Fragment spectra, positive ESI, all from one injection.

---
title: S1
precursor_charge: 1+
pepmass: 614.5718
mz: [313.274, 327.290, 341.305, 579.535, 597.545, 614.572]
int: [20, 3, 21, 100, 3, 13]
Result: Level 3: DG 16:0_18:0 | C37H72O5 | [M+NH4]+. Branching and the place of the chain on the backbone are not determined. RT 8.5 min.
Annotated peaks: m/z 614.572 C37H76NO5+ (precursor); m/z 579.535 C37H71O4+ (H2O + NH3 lost); m/z 341.305 C21H41O3+; m/z 313.274 C19H37O3+

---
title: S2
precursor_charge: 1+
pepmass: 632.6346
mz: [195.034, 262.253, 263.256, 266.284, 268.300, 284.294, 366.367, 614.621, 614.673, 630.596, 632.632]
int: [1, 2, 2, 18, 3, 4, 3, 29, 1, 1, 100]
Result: Composition C42H82NO2+; not identified further. Estimated probability 1.00. RT 8.7 min.
Annotated peaks: m/z 632.632 C42H82NO2+ (precursor); m/z 614.621 C42H80NO+ (H2O lost); m/z 284.294 C18H38NO+; m/z 268.300 C18H38N+; m/z 266.284 C18H36N+; m/z 262.253 C18H32N+

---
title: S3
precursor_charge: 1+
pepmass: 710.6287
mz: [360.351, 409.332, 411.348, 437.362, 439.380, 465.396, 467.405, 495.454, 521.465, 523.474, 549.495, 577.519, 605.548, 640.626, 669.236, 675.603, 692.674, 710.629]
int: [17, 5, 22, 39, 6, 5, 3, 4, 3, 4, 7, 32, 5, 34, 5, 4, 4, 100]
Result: Composition C43H84NO6+; not identified further. Estimated probability 1.00. RT 9.3 min.
Annotated peaks: m/z 710.629 C43H84NO6+ (precursor); m/z 640.626 C40H82NO4+ (C3H2O2 lost); m/z 605.548 C39H73O4+; m/z 577.519 C37H69O4+; m/z 523.474 C33H63O4+; m/z 465.396 C29H53O4+; m/z 439.380 C27H51O4+; m/z 437.362 C27H49O4+; m/z 411.348 C25H47O4+; m/z 409.332 C25H45O4+

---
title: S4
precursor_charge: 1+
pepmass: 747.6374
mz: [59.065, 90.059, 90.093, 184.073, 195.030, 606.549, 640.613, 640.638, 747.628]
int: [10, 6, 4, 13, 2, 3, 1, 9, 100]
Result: [M+H]+ of SM 37:0;O2, C42H87N2O6P (rule-based lipid annotation). RT 9.3 min.
Annotated peaks: m/z 184.073 C5H15NO4P+; m/z 90.093 C4H12NO+

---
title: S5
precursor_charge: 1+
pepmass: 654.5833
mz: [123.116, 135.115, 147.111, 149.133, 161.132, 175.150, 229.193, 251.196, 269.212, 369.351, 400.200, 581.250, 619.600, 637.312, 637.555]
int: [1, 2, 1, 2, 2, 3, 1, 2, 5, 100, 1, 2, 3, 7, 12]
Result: Ion C43H76NO3+, likely [M+NH4]+ of C43H72O3; structure open. Estimated probability 0.97. RT 9.3 min.
Annotated peaks: m/z 637.555 C43H73O3+ (NH3 lost); m/z 369.351 C27H45+; m/z 269.212 C16H29O3+

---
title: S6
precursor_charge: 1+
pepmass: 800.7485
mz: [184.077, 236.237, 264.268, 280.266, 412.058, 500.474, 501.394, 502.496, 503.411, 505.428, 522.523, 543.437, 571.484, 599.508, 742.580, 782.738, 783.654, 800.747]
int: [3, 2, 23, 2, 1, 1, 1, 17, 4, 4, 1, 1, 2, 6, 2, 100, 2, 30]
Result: Ion C52H98NO4+, likely [M+H]+ of C52H97NO4; structure open. Estimated probability 0.90. RT 9.5 min.
Possible structures for C52H97NO4 [M+H]+ (probability): 0.18 CCCCCC=CCC=CCCCCCCCC(=O)OCC(NC(=O)CCCCCCCCCCCCCCC)C(O)C=CCCCCCCCCCCCCC (in silico); 0.82 none of these
Annotated peaks: m/z 800.747 C52H98NO4+ (precursor); m/z 782.738 C52H96NO3+ (H2O lost); m/z 505.428 C32H57O4+; m/z 503.411 C32H55O4+; m/z 502.496 C34H64NO+; m/z 264.268 C18H34N+

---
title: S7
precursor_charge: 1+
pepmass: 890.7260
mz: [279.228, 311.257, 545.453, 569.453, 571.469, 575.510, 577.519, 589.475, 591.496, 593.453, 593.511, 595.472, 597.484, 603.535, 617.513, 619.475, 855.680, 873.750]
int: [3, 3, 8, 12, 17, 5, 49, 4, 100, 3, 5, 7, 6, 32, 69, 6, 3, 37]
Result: Ion formula probably C57H96NO6+. RT 9.6 min.
Annotated peaks: m/z 619.475 C41H63O4+; m/z 617.513 C39H69O5+; m/z 603.535 C39H71O4+; m/z 595.472 C39H63O4+; m/z 591.496 C37H67O5+; m/z 577.519 C37H69O4+; m/z 571.469 C37H63O4+

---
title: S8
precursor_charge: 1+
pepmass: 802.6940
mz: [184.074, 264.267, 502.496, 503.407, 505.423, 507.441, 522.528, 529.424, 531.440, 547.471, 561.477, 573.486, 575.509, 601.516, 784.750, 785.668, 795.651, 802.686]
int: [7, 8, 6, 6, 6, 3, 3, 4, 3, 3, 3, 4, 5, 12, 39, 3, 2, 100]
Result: [M+NH4]+ of TG 47:4, C50H88O6 (rule-based lipid annotation). RT 9.7 min.
Annotated peaks: m/z 802.686 C50H92NO6+ (precursor); m/z 785.668 C50H89O6+ (NH3 lost); m/z 601.516 C39H69O4+; m/z 575.509 C37H67O4+; m/z 573.486 C37H65O4+; m/z 547.471 C35H63O4+; m/z 531.440 C34H59O4+; m/z 529.424 C34H57O4+; m/z 522.528 C34H68NO2+; m/z 507.441 C32H59O4+; m/z 505.423 C32H57O4+; m/z 503.407 C32H55O4+; m/z 502.496 C34H64NO+

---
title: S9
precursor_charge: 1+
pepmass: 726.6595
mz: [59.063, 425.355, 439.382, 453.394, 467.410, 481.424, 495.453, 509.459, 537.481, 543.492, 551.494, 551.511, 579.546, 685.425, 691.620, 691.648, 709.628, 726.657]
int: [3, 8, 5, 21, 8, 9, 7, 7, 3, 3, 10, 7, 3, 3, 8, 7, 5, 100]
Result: Composition C44H88NO6+; not identified further. Class: Glycerolipids. Estimated probability 0.98. RT 9.7 min.
Annotated peaks: m/z 726.657 C44H88NO6+ (precursor); m/z 691.620 C44H83O5+ (H2O + NH3 lost); m/z 509.459 C32H61O4+; m/z 481.424 C30H57O4+; m/z 467.410 C29H55O4+; m/z 453.394 C28H53O4+; m/z 439.382 C27H51O4+

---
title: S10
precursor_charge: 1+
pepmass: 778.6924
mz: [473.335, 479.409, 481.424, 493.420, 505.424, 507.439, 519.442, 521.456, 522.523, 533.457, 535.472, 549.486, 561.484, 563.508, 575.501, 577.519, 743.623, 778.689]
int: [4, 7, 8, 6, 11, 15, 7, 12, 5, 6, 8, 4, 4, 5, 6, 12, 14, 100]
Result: Composition C48H92NO6+; not identified further. Class: Glycerolipids. Estimated probability 1.00. RT 9.8 min.
Annotated peaks: m/z 778.689 C48H92NO6+ (precursor); m/z 577.519 C37H69O4+; m/z 575.501 C37H67O4+; m/z 563.508 C36H67O4+; m/z 549.486 C35H65O4+; m/z 535.472 C34H63O4+; m/z 533.457 C34H61O4+; m/z 522.523 C34H68NO2+; m/z 521.456 C33H61O4+; m/z 519.442 C33H59O4+; m/z 507.439 C32H59O4+; m/z 505.424 C32H57O4+; m/z 481.424 C30H57O4+; m/z 479.409 C30H55O4+

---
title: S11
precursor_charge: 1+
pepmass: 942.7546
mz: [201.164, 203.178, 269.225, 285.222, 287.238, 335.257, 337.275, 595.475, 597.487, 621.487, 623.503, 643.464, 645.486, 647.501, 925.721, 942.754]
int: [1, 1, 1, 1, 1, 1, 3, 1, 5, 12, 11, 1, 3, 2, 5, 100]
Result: Composition C61H100NO6+; not identified further. Estimated probability 1.00. RT 9.8 min.
Annotated peaks: m/z 942.754 C61H100NO6+ (precursor); m/z 647.501 C43H67O4+; m/z 645.486 C43H65O4+; m/z 623.503 C41H67O4+; m/z 621.487 C41H65O4+; m/z 597.487 C39H65O4+; m/z 595.475 C39H63O4+; m/z 337.275 C21H37O3+; m/z 335.257 C21H35O3+; m/z 287.238 C20H31O+; m/z 285.222 C20H29O+; m/z 269.225 C20H29+; m/z 203.178 C15H23+; m/z 201.164 C15H21+

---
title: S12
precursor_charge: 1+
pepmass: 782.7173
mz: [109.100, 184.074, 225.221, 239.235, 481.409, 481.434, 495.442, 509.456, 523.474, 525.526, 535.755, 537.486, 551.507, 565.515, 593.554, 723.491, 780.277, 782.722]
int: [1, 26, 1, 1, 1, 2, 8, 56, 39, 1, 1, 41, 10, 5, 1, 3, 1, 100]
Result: C48H92O6, seen as [M+NH4]+: TG 45:0. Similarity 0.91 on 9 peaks. RT 10.2 min.
Annotated peaks: m/z 782.722 C48H96NO6+ (precursor); m/z 551.507 C35H67O4+; m/z 509.456 C32H61O4+; m/z 495.442 C31H59O4+

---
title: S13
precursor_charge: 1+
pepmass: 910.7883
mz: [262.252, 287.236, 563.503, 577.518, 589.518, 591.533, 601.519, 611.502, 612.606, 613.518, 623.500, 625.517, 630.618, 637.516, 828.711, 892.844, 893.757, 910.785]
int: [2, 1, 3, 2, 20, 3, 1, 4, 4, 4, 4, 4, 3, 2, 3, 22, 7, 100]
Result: Level 3: TG 55:6 | C58H100O6 | [M+NH4]+. RT 10.3 min.
Annotated peaks: m/z 910.785 C58H104NO6+ (precursor); m/z 893.757 C58H101O6+ (NH3 lost); m/z 828.711 C52H94NO6+ (C6H10 lost); m/z 637.516 C42H69O4+; m/z 630.618 C42H80NO2+; m/z 625.517 C41H69O4+; m/z 623.500 C41H67O4+; m/z 613.518 C40H69O4+; m/z 611.502 C40H67O4+; m/z 601.519 C39H69O4+; m/z 591.533 C38H71O4+; m/z 589.518 C38H69O4+; m/z 577.518 C37H69O4+; m/z 563.503 C36H67O4+; m/z 287.236 C20H31O+; m/z 262.252 C18H32N+

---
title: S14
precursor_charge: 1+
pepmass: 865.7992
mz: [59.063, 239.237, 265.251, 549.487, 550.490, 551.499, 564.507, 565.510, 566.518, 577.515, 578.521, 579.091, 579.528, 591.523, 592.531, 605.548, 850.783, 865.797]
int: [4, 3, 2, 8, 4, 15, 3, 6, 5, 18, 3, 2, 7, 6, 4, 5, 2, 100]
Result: Composition C53H105N2O6+; not identified further. Another ion of the same compound would help confirm this. Estimated probability 0.91. RT 10.6 min.
Annotated peaks: m/z 865.797 C53H105N2O6+ (precursor); m/z 592.531 C37H70NO4+; m/z 577.515 C32H69N2O6+; m/z 566.518 C35H68NO4+; m/z 265.251 C18H33O+; m/z 239.237 C16H31O+

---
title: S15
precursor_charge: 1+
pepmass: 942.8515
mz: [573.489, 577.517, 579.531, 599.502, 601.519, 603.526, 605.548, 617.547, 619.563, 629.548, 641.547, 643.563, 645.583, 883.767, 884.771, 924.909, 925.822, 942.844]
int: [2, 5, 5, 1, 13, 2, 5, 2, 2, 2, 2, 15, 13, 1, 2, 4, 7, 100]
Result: [M+NH4]+ of TG 57:4, C60H108O6 (rule-based lipid annotation). Sum composition; the individual chains are not resolved. RT 10.8 min.
Annotated peaks: m/z 942.844 C60H112NO6+ (precursor); m/z 925.822 C60H109O6+ (NH3 lost); m/z 884.771 C56H102NO6+ (C4H10 lost); m/z 645.583 C42H77O4+; m/z 643.563 C42H75O4+; m/z 629.548 C41H73O4+; m/z 619.563 C40H75O4+; m/z 617.547 C40H73O4+; m/z 605.548 C39H73O4+; m/z 601.519 C39H69O4+; m/z 599.502 C39H67O4+; m/z 577.517 C37H69O4+; m/z 573.489 C37H65O4+

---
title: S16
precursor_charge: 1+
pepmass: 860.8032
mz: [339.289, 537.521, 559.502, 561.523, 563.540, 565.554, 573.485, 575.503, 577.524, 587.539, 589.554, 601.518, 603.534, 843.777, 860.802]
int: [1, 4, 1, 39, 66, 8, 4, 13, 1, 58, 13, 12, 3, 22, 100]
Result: [M+NH4]+ of C55H102O5. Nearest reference: TG O-52:3; the fit is partial. Only the total of carbons and double bonds is known. Belongs to ether triacylglycerol. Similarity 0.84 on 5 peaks. RT 10.9 min.
Annotated peaks: m/z 860.802 C55H106NO5+ (precursor); m/z 587.539 C39H71O3+; m/z 575.503 C37H67O4+; m/z 563.540 C37H71O3+; m/z 561.523 C37H69O3+

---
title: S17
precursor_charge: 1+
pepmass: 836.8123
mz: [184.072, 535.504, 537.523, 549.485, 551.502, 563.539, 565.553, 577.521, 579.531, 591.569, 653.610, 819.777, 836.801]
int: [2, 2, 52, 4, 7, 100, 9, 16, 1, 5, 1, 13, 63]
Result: Ion formula probably C53H106NO5+. RT 11.0 min.
Annotated peaks: m/z 836.801 C53H106NO5+ (precursor); m/z 819.777 C53H103O5+ (NH3 lost); m/z 591.569 C39H75O3+; m/z 565.553 C37H73O3+; m/z 563.539 C37H71O3+; m/z 551.502 C35H67O4+; m/z 537.523 C35H69O3+

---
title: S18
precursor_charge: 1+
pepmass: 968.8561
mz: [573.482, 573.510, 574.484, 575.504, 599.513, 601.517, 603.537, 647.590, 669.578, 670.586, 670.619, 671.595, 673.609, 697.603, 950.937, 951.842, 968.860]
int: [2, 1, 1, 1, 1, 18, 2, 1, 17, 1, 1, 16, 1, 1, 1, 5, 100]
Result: Ion C62H114NO6+, likely [M+NH4]+ of C62H110O6; structure open. Class: Glycerolipids. Estimated probability 0.98. RT 11.1 min.
Annotated peaks: m/z 968.860 C62H114NO6+ (precursor); m/z 951.842 C62H111O6+ (NH3 lost); m/z 671.595 C44H79O4+; m/z 670.619 C44H80NO3+; m/z 669.578 C44H77O4+; m/z 603.537 C39H71O4+; m/z 601.517 C39H69O4+; m/z 575.504 C37H67O4+

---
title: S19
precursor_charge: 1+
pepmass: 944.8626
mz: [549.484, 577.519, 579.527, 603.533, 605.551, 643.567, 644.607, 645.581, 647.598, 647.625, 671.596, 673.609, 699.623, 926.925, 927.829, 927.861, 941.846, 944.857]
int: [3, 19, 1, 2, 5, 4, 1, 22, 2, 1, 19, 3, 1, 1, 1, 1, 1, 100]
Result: triacylglycerol; TG 57:3; C60H110O6; [M+NH4]+. RT 11.3 min.
Annotated peaks: m/z 944.857 C60H114NO6+ (precursor); m/z 671.596 C44H79O4+; m/z 647.598 C42H79O4+; m/z 645.581 C42H77O4+; m/z 643.567 C42H75O4+; m/z 605.551 C39H73O4+; m/z 603.533 C39H71O4+; m/z 577.519 C37H69O4+

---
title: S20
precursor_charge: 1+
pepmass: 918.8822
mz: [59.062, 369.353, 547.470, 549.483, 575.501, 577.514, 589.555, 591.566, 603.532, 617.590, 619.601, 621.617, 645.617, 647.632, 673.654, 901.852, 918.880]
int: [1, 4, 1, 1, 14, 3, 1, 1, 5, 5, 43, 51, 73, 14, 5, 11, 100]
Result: Ion formula probably C59H116NO5+. RT 11.6 min.
Annotated peaks: m/z 918.880 C59H116NO5+ (precursor); m/z 673.654 C45H85O3+; m/z 647.632 C43H83O3+; m/z 645.617 C43H81O3+; m/z 621.617 C41H81O3+; m/z 619.601 C41H79O3+; m/z 617.590 C41H77O3+; m/z 369.353 C27H45+

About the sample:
Species: Homo sapiens
Study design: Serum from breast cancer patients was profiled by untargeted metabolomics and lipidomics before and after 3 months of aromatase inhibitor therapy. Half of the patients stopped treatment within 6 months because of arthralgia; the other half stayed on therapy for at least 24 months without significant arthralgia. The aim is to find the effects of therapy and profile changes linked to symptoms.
This injection: material: serum; treatment: aromatase inhibitor therapy; time: 3 months; clinical group: stopped therapy within 6 months due to arthralgia; method: positive mode
Study: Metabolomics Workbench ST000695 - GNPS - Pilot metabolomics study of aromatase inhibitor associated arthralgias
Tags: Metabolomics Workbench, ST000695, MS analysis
